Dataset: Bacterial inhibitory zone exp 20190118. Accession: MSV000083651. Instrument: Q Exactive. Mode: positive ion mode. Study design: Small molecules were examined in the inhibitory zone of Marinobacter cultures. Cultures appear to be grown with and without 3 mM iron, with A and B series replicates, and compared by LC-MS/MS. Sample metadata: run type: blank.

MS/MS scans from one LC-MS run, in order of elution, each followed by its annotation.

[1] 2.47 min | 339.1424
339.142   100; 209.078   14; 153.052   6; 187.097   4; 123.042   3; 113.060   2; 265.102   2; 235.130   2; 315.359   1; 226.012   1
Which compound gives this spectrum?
Likely formula C15H24O7 ([M+Na]+, ion C15H24NaO7+).
Peak formulas, by exact mass: 113.060: C6H9O2+ | 153.052: C6H10NaO3+ (C9H14O4 lost) | 187.097: C9H15O4+ (C6H9NaO3 lost) | 209.078: C9H14NaO4+ (C6H10O3 lost) | 235.130: C12H20NaO3+ (C3H4O4 lost) | 339.142: C15H24NaO7+ precursor

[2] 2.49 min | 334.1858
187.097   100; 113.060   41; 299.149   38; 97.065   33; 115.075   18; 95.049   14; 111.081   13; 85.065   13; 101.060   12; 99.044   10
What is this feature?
Likely formula C15H24O7 ([M+NH4]+, ion C15H28NO7+).
Peak formulas, by exact mass: 85.065: C5H9O+ | 95.049: C6H7O+ | 97.065: C6H9O+ | 99.044: C5H7O2+ | 101.060: C5H9O2+ | 111.081: C7H11O+ | 113.060: C6H9O2+ | 115.075: C6H11O2+ | 187.097: C9H15O4+ (C6H13NO3 lost) | 299.149: C15H23O6+ (H2O + NH3 lost)

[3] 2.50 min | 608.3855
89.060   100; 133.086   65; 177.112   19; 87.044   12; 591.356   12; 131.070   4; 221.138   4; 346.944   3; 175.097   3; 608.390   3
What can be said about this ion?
[M+NH4]+ of C26H54O14. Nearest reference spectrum HO-PEG13-OH, O(CCO)CCOCCOCCOCCOCCOCCOCCOCCOCCOCCOCCOCCO; the fit is partial, so an isomer is as likely.
Peak formulas, by exact mass: 87.044: C4H7O2+ | 89.060: C4H9O2+ | 133.086: C6H13O3+ | 177.112: C8H17O4+ | 221.138: C10H21O5+ | 608.390: C26H58NO14+ precursor

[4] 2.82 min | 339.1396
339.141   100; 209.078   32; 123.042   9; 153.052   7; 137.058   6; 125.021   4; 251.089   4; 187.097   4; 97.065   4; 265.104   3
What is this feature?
Likely formula C15H24O7 ([M+Na]+, ion C15H24NaO7+).
Peak formulas, by exact mass: 97.065: C6H9O+ | 125.021: C4H6NaO3+ | 153.052: C6H10NaO3+ (C9H14O4 lost) | 187.097: C9H15O4+ (C6H9NaO3 lost) | 209.078: C9H14NaO4+ (C6H10O3 lost) | 251.089: C11H16NaO5+ (C4H8O2 lost) | 265.104: C12H18NaO5+ (C3H6O2 lost) | 339.141: C15H24NaO7+ precursor

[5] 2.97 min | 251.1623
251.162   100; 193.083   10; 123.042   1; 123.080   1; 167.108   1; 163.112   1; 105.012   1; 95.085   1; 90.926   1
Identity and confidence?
The ion is C13H24NaO3+.
Peak formulas, by exact mass: 95.085: C7H11+ (C6H13NaO3 lost) | 163.112: C11H15O+ (C2H9NaO2 lost) | 167.108: C10H15O2+ (C3H9NaO lost) | 193.083: C9H14NaO3+ (C4H10 lost) | 251.162: C13H24NaO3+ precursor
